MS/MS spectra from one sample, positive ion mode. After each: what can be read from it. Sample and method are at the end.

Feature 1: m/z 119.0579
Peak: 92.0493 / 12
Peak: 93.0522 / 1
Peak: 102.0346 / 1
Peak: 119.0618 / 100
Fragment formulas: 102.0346 C7H4N+, 92.0493 C6H6N+. C7H7N2+; most likely C7H6N2 as [M+H]+. No structure assigned. It comes off at 26 s.
Possible structures for C7H6N2 [M+H]+ (probability): Indazole, c1ccc2[nH]ncc2c1 (0.07) | 7-Azaindole, c1cnc2[nH]ccc2c1 (0.04) | other (0.89)

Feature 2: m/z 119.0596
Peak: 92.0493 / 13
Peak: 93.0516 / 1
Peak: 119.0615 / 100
C7H7N2+; most likely C7H6N2 as [M+H]+. No structure assigned. It comes off at 27 s.
Possible structures for C7H6N2 [M+H]+ (probability): 4-Aminobenzonitrile, N#Cc1ccc(N)cc1 (0.07) | 3-Aminobenzonitril, N#Cc1cccc(N)c1 (0.04) | other (0.89)

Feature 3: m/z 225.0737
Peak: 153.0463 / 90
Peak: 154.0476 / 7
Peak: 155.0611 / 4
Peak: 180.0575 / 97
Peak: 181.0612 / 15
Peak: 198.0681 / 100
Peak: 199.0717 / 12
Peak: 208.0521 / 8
Peaks explained: 198.0681 C11H8N3O+, 180.0575 C11H6N3+, 155.0611 C10H7N2+. C12H9N4O+; most likely C12H8N4O as [M+H]+. No structure assigned. It comes off at 233 s.

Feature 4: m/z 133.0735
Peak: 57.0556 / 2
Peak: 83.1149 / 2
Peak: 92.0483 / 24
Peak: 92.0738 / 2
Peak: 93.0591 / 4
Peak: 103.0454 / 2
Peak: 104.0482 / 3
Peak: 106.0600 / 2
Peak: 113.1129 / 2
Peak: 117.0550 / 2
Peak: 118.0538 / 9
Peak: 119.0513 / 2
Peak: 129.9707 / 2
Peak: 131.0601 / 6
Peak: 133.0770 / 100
Fragments: 104.0482 C7H6N+, 92.0483 C6H6N+. The ion is C8H9N2+. It comes off at 367 s.

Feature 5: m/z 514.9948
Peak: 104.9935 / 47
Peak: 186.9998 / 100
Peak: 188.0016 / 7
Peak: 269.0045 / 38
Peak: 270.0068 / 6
C12H18BrF2N2O13+ fits the precursor and fragments; [M+H]+ of C12H17BrF2N2O13. Structure not assigned. It comes off at 638 s.

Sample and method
Mass spectrometer: impact
Sample metadata: material: sea spray aerosol; method: injection 5 uL; extract: aerosol headspace collection
Data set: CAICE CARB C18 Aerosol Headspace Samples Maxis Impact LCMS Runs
